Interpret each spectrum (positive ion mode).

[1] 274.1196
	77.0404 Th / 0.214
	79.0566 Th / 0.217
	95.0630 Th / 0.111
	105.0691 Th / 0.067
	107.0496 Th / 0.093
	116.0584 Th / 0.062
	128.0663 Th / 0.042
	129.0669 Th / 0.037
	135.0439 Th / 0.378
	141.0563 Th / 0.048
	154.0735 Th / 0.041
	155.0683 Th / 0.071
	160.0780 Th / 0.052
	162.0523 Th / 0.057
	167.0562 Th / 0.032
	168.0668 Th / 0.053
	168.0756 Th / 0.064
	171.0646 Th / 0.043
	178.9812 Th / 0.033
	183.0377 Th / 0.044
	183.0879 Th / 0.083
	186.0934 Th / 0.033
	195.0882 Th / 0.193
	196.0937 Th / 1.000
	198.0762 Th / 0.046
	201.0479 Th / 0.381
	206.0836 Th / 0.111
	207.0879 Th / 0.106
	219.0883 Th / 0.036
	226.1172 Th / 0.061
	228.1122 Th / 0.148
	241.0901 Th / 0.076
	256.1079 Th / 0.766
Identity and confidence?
No confident match or formula. Retention 323 s.

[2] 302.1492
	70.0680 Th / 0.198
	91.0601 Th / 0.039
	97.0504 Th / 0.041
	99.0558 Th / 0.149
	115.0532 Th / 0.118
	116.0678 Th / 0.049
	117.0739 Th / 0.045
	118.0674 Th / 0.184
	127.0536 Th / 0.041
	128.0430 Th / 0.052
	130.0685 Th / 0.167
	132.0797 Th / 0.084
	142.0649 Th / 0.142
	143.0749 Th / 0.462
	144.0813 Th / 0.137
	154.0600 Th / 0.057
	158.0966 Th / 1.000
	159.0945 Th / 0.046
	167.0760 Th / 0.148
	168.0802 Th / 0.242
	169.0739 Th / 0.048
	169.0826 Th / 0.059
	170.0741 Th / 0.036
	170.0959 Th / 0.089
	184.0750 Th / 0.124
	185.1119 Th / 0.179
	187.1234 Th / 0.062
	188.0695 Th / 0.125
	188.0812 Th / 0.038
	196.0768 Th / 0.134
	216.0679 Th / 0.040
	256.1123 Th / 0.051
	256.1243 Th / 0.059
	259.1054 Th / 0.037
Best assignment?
Ion C16H20N3O3+, likely [M+H]+ of C16H19N3O3; structure open. Likely class: Harmala alkaloids. Estimated probability 0.95. Retention 329 s.
Possible structures for C16H19N3O3 [M+H]+ (probability): CC(NC(=O)C1Cc2c([nH]c3ccccc23)C(C)N1)C(=O)O (in silico) 0.19; something else 0.81
Peaks: 196.0768 C13H10NO+ (loss of C3H10N2O2); 188.0695 C11H10NO2+ (loss of C5H10N2O); 187.1234 C12H15N2+ (loss of C4H5NO3); 184.0750 C12H10NO+ (loss of C4H10N2O2); 170.0959 C12H12N+ (loss of C4H8N2O3); 168.0802 C12H10N+ (loss of C4H10N2O3); 158.0966 C11H12N+ (loss of C5H8N2O3); 154.0600 C6H8N3O2+ (loss of C10H12O); 144.0813 C10H10N+ (loss of C6H10N2O3); 142.0649 C10H8N+ (loss of C6H12N2O3); 132.0797 C9H10N+ (loss of C7H10N2O3); 127.0536 C10H7+ (loss of C6H13N3O3); 115.0532 C9H7+ (loss of C7H13N3O3); 99.0558 C4H7N2O+

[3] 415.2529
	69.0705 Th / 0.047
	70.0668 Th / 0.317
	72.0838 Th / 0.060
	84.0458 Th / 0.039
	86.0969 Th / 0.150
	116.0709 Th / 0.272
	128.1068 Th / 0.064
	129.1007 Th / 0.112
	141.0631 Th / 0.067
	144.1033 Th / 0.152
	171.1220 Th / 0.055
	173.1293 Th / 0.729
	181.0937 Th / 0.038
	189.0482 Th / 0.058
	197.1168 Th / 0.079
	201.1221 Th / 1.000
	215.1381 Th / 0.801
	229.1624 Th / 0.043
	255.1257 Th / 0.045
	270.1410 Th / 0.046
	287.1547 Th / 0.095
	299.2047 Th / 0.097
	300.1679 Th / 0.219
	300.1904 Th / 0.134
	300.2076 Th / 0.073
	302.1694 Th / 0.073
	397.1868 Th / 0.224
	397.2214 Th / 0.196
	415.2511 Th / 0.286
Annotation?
Ion C19H35N4O6+, likely [M+H]+ of C19H34N4O6; structure open. Estimated probability 0.94. Retention 326 s.
Peaks: 415.2511 C19H35N4O6+ precursor; 397.2214 C19H31N3O6+•; 302.1694 C13H24N3O5+ (loss of C6H11NO); 300.2076 C18H26N3O+ (loss of CH9NO5); 300.1904 C14H26N3O4+ (loss of C5H9NO2); 300.1679 C14H24N2O5+•; 215.1381 C10H19N2O3+; 201.1221 C9H17N2O3+; 197.1168 C11H17O3+; 173.1293 C8H17N2O2+; 128.1068 C7H14NO+; 116.0709 C5H10NO2+; 86.0969 C5H12N+; 69.0705 C5H9+

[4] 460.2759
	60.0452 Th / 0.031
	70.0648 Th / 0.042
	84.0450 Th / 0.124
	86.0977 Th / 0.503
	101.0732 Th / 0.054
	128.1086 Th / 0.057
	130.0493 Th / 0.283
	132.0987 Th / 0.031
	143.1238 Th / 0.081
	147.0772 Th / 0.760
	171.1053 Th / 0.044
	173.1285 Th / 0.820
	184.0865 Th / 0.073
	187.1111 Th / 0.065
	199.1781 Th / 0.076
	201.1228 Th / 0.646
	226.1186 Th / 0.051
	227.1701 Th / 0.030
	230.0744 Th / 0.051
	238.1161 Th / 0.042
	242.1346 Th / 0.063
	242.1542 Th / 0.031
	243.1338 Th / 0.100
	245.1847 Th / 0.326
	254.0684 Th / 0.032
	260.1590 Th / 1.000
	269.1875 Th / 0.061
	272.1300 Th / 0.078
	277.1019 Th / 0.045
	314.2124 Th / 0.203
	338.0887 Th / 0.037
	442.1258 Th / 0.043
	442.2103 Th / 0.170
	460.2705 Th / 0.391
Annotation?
Ion C20H38N5O7+, likely [M+H]+ of C20H37N5O7; structure open. Estimated probability 0.95. Retention 322 s.
Peaks: 314.2124 C18H26N4O+•; 277.1019 C10H17N2O7+ (loss of C10H21N3); 269.1875 C14H25N2O3+ (loss of C6H13N3O4); 260.1590 C11H22N3O4+; 243.1338 C11H19N2O4+; 242.1346 C7H20N3O6+; 226.1186 C10H16N3O3+; 201.1228 C9H17N2O3+; 187.1111 C13H15O+; 184.0865 C11H10N3+; 173.1285 C8H17N2O2+; 147.0772 C5H11N2O3+; 130.0493 C5H8NO3+; 84.0450 C4H6NO+; 70.0648 C4H8N+

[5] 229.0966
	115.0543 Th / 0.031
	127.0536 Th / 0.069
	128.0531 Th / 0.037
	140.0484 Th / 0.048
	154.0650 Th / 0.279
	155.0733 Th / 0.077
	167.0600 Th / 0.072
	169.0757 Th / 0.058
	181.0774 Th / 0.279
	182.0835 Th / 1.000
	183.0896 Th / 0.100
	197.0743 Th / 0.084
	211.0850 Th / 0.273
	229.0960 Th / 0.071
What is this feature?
The ion is C13H13N2O2+. Estimated probability 1.00. Retention 326 s.
Peaks: 229.0960 C13H13N2O2+ precursor; 182.0835 C12H10N2+•; 181.0774 C12H9N2+ (loss of CH4O2); 169.0757 C11H9N2+ (loss of C2H4O2); 167.0600 C11H7N2+ (loss of C2H6O2); 154.0650 C11H8N+ (loss of C2H5NO2); 140.0484 C10H6N+ (loss of C3H7NO2); 127.0536 C10H7+ (loss of C3H6N2O2)

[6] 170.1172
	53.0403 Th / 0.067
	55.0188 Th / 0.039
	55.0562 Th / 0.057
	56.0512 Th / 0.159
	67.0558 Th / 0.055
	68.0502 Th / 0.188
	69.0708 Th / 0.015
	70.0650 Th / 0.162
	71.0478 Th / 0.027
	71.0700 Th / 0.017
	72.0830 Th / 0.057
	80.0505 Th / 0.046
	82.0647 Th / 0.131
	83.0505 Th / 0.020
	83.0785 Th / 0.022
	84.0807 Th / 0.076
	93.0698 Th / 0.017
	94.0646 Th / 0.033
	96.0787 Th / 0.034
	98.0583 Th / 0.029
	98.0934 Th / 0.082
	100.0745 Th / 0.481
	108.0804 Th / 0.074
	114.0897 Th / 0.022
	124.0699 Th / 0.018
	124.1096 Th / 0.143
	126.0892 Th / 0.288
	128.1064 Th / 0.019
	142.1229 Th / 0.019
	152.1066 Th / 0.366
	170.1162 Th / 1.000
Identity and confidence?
Ion C9H16NO2+, likely [M+H]+ of C9H15NO2; structure open. Estimated probability 0.98. Retention 324 s.
Peaks: 170.1162 C9H16NO2+ precursor; 152.1066 C9H14NO+ (loss of H2O); 128.1064 C7H14NO+ (loss of C2H2O); 108.0804 C7H10N+ (loss of C2H6O2); 100.0745 C5H10NO+ (loss of C4H6O); 94.0646 C6H8N+ (loss of C3H8O2); 84.0807 C5H10N+ (loss of C4H6O2); 82.0647 C5H8N+ (loss of C4H8O2); 80.0505 C5H6N+ (loss of C4H10O2); 70.0650 C4H8N+ (loss of C5H8O2); 68.0502 C4H6N+ (loss of C5H10O2); 55.0188 C3H3O+ (loss of C6H13NO)

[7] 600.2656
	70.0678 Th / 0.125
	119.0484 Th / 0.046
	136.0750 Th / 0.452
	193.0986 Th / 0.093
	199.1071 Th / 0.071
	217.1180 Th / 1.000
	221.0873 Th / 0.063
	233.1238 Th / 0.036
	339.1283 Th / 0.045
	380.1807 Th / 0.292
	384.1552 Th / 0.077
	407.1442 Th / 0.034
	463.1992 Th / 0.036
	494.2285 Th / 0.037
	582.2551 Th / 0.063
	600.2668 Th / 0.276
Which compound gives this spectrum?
Ion C29H38N5O9+, likely [M+H]+ of C29H37N5O9; structure open. Likely class: Polypeptides. Estimated probability 0.94. Retention 321 s.
Possible structures for C29H37N5O9 [M+H]+ (probability): Gluten exorphin A5, CC(O)C(NC(=O)C1CCCN1C(=O)C(Cc1ccc(O)cc1)NC(=O)C(Cc1ccc(O)cc1)NC(=O)CN)C(=O)O 0.36; CC(O)C(NC(=O)C1CCCN1C(=O)C(Cc1ccc(O)cc1)NC(=O)CNC(=O)C(N)Cc1ccc(O)cc1)C(=O)O (in silico) 0.07; something else 0.57
Peaks: 600.2668 C29H38N5O9+ precursor; 582.2551 C29H36N5O8+ (loss of H2O); 384.1552 C20H22N3O5+; 380.1807 C18H26N3O6+; 339.1283 C14H19N4O6+; 221.0873 C6H13N4O5+; 217.1180 C9H17N2O4+; 199.1071 C9H15N2O3+; 193.0986 C10H13N2O2+; 136.0750 C8H10NO+; 119.0484 C8H7O+

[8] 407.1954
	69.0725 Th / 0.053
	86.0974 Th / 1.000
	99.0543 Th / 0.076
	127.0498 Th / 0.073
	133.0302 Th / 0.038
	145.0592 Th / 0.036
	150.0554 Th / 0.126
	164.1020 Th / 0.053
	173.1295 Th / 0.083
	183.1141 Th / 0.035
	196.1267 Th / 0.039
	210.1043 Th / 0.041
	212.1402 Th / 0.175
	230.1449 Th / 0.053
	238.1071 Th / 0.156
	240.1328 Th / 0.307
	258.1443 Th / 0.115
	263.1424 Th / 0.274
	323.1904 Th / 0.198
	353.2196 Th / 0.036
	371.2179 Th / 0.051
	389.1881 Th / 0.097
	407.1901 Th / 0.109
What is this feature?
Ion C16H31N4O6S+, likely [M+H]+ of C16H30N4O6S; structure open. Likely class: Polypeptides. Estimated probability 0.91. Retention 324 s.
Peaks: 389.1881 C16H29N4O5S+ (loss of H2O); 263.1424 C11H23N2O3S+ (loss of C5H8N2O3); 258.1443 C11H20N3O4+ (loss of C5H11NO2S); 240.1328 C11H18N3O3+ (loss of C5H13NO3S); 238.1071 C12H16NO4+ (loss of C4H15N3O2S); 212.1402 C10H18N3O2+ (loss of C6H13NO4S); 173.1295 C8H17N2O2+; 164.1020 C5H14N3O3+; 150.0554 C8H8NO2+; 127.0498 C5H7N2O2+; 99.0543 C4H7N2O+; 86.0974 C5H12N+

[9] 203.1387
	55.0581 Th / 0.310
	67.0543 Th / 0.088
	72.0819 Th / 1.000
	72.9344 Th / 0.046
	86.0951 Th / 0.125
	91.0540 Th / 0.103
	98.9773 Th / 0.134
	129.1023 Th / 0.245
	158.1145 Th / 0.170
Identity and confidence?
Ion C9H19N2O3+, likely [M+H]+ of C9H18N2O3; structure open. Estimated probability 0.90. Retention 317 s.
Peaks: 129.1023 C6H13N2O+ (loss of C3H6O2); 91.0540 C7H7+ (loss of C2H12N2O3); 72.0819 C4H10N+ (loss of C5H9NO3); 67.0543 C5H7+ (loss of C4H12N2O3)

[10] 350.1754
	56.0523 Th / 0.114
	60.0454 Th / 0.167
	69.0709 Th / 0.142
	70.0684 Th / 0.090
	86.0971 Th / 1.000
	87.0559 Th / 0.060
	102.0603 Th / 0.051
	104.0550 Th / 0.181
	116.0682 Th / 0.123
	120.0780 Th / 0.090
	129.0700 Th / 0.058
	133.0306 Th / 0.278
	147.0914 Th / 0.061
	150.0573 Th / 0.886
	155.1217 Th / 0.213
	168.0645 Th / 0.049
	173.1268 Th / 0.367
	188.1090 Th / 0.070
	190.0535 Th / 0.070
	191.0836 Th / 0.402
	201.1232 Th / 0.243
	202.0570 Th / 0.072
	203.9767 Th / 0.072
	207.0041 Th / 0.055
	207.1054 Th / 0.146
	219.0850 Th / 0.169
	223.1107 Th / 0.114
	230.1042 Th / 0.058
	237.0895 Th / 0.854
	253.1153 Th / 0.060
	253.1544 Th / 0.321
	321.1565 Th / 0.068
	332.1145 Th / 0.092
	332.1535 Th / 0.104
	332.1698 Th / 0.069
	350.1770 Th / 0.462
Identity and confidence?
Ion C14H28N3O5S+, likely [M+H]+ of C14H27N3O5S; structure open. Likely class: Polypeptides. Estimated probability 0.94. Retention 328 s.
Possible structures for C14H27N3O5S [M+H]+ (probability): Ile-Ser-Met, CCC(C)C(N)C(=O)NC(CO)C(=O)NC(CCSC)C(=O)O 0.53; something else 0.47
Peaks: 350.1770 C14H28N3O5S+ precursor; 253.1544 C13H21N2O3+ (loss of CH7NO2S); 237.0895 C8H17N2O4S+ (loss of C6H11NO); 223.1107 C8H19N2O3S+ (loss of C6H9NO2); 207.1054 C9H19O3S+ (loss of C5H9N3O2); 201.1232 C9H17N2O3+ (loss of C5H11NO2S); 191.0836 C7H15N2O2S+ (loss of C7H13NO3); 190.0535 C7H12NO3S+ (loss of C7H16N2O2); 188.1090 C9H18NOS+ (loss of C5H10N2O4); 168.0645 C8H10NO3+ (loss of C6H18N2O2S); 150.0573 C5H12NO2S+; 147.0914 C9H11N2+; 129.0700 C10H9+; 87.0559 C3H7N2O+; 86.0971 C5H12N+; 69.0709 C5H9+; 60.0454 C2H6NO+

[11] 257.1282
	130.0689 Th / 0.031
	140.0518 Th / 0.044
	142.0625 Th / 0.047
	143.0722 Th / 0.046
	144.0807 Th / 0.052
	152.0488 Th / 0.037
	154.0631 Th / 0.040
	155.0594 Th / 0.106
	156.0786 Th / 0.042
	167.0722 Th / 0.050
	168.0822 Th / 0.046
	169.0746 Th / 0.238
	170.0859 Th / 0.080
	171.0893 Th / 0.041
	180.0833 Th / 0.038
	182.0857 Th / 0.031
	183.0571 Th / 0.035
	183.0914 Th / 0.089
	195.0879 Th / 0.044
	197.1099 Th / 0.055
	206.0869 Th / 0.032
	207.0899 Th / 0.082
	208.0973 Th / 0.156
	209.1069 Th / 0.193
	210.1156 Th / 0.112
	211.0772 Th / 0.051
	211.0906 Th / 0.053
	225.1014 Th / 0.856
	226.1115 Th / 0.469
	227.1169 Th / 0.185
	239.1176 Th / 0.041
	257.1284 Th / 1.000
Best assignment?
The ion is C15H17N2O2+. Estimated probability 0.98. Retention 331 s.
Peaks: 257.1284 C15H17N2O2+ precursor; 239.1176 C15H15N2O+ (loss of H2O); 226.1115 C14H14N2O+•; 225.1014 C14H13N2O+ (loss of CH4O); 210.1156 C14H14N2+•; 209.1069 C14H13N2+ (loss of CH4O2); 183.0914 C12H11N2+ (loss of C3H6O2); 155.0594 C10H7N2+ (loss of C5H10O2); 152.0488 C11H6N+ (loss of C4H11NO2); 144.0807 C10H10N+ (loss of C5H7NO2)

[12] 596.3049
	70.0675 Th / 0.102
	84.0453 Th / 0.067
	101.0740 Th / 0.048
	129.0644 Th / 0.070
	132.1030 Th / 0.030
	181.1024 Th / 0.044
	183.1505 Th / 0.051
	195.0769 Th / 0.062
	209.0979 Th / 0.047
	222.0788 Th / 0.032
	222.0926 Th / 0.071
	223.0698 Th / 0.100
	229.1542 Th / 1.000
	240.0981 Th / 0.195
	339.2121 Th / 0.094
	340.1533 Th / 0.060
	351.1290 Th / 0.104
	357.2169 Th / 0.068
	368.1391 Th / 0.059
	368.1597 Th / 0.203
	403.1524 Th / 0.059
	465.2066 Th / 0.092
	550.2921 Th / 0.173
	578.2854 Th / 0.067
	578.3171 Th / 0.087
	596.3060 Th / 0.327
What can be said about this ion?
Ion C26H42N7O9+, likely [M+H]+ of C26H41N7O9; structure open. Likely class: Polypeptides. Estimated probability 0.93. Retention 319 s.
Peaks: 596.3060 C26H42N7O9+ precursor; 465.2066 C20H29N6O7+ (loss of C6H13NO2); 368.1391 C11H22N5O9+; 357.2169 C21H29N2O3+; 351.1290 C15H19N4O6+; 340.1533 C20H22NO4+; 229.1542 C11H21N2O3+; 222.0926 C15H12NO+; 195.0769 C9H11N2O3+; 183.1505 C10H19N2O+; 181.1024 C14H13+; 84.0453 C4H6NO+

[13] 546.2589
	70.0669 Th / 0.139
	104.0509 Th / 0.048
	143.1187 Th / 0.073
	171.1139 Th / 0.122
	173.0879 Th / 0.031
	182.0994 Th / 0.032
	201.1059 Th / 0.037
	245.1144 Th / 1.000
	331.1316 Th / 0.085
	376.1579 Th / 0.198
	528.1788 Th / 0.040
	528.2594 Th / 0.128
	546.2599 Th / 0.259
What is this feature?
Ion C23H40N5O8S+, likely [M+H]+ of C23H39N5O8S; structure open. Estimated probability 0.96. Retention 328 s.
Peaks: 546.2599 C23H40N5O8S+ precursor; 376.1579 C20H26NO4S+ (loss of C3H14N4O4); 331.1316 C14H23N2O5S+; 245.1144 C10H17N2O5+; 171.1139 C8H15N2O2+; 143.1187 C7H15N2O+

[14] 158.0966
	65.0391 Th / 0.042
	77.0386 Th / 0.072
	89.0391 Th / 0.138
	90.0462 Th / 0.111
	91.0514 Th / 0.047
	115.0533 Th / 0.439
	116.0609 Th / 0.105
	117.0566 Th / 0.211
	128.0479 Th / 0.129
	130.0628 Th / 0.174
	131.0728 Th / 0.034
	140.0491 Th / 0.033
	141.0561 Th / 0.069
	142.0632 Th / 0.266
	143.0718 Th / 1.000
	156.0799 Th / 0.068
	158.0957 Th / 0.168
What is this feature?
The ion is C11H12N+. May be an in-source fragment. Estimated probability 1.00. Retention 330 s.
Peaks: 158.0957 C11H12N+ precursor; 143.0718 C10H9N+•; 117.0566 C8H7N+•; 116.0609 C9H8+•; 115.0533 C9H7+ (loss of C2H5N); 90.0462 C7H6+•; 89.0391 C7H5+ (loss of C4H7N); 77.0386 C6H5+ (loss of C5H7N); 65.0391 C5H5+ (loss of C6H7N)

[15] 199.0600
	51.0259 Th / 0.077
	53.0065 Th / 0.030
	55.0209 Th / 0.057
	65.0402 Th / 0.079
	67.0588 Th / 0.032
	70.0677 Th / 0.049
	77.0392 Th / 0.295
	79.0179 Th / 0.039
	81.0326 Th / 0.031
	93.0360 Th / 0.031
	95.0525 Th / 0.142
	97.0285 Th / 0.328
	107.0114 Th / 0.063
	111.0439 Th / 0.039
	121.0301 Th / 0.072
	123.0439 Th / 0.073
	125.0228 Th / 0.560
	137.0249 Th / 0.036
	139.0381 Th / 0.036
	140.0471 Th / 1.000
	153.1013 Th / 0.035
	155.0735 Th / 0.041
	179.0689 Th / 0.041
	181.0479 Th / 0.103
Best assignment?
Formula C9H10O5, ion [M+H]+. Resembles Syringic acid (COc1cc(C(=O)O)cc(OC)c1O) but not peak for peak; possibly an isomer. Compound class: Benzenoids > Benzene and substituted derivatives. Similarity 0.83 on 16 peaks. Retention 318 s.
Peaks: 140.0471 C7H8O3+•; 125.0228 C6H5O3+ (loss of C3H6O2); 123.0439 C7H7O2+ (loss of C2H4O3); 111.0439 C6H7O2+ (loss of C3H4O3); 97.0285 C5H5O2+ (loss of C4H6O3); 77.0392 C6H5+ (loss of C3H6O5)

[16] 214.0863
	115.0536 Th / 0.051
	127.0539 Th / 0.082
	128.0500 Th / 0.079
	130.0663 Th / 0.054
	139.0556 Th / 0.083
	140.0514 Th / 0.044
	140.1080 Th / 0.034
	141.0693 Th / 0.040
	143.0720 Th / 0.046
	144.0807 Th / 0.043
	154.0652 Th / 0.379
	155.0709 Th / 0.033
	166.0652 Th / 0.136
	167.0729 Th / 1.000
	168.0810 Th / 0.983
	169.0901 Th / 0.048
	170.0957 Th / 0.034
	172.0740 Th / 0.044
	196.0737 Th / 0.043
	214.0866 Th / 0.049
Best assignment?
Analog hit: ethyl 9H-carbazole-3-carboxylate | CCOC(=O)c1ccc2[nH]c3ccccc3c2c1 | [M+H]+ | delta -26.0157 | -C2H2. Likely C13H11NO2, observed as [M+H]+. The link is tentative. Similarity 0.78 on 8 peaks. Retention 330 s.
Peaks: 214.0866 C13H12NO2+ precursor; 168.0810 C12H10N+ (loss of CH2O2); 167.0729 C12H9N+•; 166.0652 C12H8N+ (loss of CH4O2); 154.0652 C11H8N+ (loss of C2H4O2); 141.0693 C11H9+ (loss of C2H3NO2); 128.0500 C9H6N+ (loss of C4H6O2); 115.0536 C9H7+ (loss of C4H5NO2)

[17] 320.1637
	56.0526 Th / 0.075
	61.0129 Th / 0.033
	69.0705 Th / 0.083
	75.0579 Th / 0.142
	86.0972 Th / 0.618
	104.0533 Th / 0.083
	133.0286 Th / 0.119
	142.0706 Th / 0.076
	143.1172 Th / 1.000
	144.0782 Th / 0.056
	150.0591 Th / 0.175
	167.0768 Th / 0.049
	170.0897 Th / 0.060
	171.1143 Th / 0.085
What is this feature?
Ion C13H26N3O4S+, likely [M+H]+ of C13H25N3O4S; structure open. Estimated probability 0.95. Retention 326 s.
Possible structures for C13H25N3O4S [M+H]+ (probability): Gly-Ile-Met, CCC(C)C(NC(=O)CN)C(=O)NC(CCSC)C(=O)O 0.17; something else 0.83
Peaks: 150.0591 C5H12NO2S+ (loss of C8H14N2O2); 143.1172 C7H15N2O+ (loss of C6H11NO3S); 133.0286 C8H5O2+ (loss of C5H21N3O2S); 104.0533 C4H10NS+; 86.0972 C5H12N+; 69.0705 C5H9+

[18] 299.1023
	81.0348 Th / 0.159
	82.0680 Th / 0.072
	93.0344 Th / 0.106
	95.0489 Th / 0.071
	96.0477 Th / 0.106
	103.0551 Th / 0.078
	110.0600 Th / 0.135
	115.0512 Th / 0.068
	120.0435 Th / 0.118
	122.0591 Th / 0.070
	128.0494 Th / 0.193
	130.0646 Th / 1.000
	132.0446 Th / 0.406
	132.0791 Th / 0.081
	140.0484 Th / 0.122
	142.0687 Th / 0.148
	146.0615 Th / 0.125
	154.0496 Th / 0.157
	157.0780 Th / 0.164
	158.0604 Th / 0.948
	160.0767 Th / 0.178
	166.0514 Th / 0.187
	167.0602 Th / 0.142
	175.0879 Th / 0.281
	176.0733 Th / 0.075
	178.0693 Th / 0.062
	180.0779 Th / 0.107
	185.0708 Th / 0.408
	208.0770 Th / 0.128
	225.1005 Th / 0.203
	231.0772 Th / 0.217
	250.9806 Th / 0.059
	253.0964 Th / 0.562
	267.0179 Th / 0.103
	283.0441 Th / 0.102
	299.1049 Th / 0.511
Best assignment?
The ion is C16H15N2O4+. Estimated probability 0.99. Retention 331 s.
Peaks: 299.1049 C16H15N2O4+ precursor; 253.0964 C15H13N2O2+ (loss of CH2O2); 231.0772 C12H11N2O3+ (loss of C4H4O); 208.0770 C14H10NO+ (loss of C2H5NO3); 185.0708 C11H9N2O+ (loss of C5H6O3); 180.0779 C10H12O3+•; 175.0879 C10H11N2O+ (loss of C6H4O3); 167.0602 C11H7N2+ (loss of C5H8O4); 166.0514 C11H6N2+•; 160.0767 C10H10NO+ (loss of C6H5NO3); 158.0604 C10H8NO+ (loss of C6H7NO3); 154.0496 C7H8NO3+ (loss of C9H7NO); 140.0484 C10H6N+ (loss of C6H9NO4); 132.0446 C8H6NO+ (loss of C8H9NO3); 130.0646 C9H8N+ (loss of C7H7NO4); 128.0494 C9H6N+ (loss of C7H9NO4); 122.0591 C7H8NO+ (loss of C9H7NO3); 120.0435 C7H6NO+ (loss of C9H9NO3); 115.0512 C4H7N2O2+ (loss of C12H8O2); 110.0600 C6H8NO+ (loss of C10H7NO3); 103.0551 C8H7+ (loss of C8H8N2O4); 95.0489 C6H7O+; 93.0344 C6H5O+

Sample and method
Source given for the study: vinegar
Instrument: Agilent 5977B,  TripleTOF5600
Material: commercial vinegar
Data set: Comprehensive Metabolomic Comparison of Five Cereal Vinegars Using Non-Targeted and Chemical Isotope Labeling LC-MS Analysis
Keywords: GC-MS, LC-MS
MassIVE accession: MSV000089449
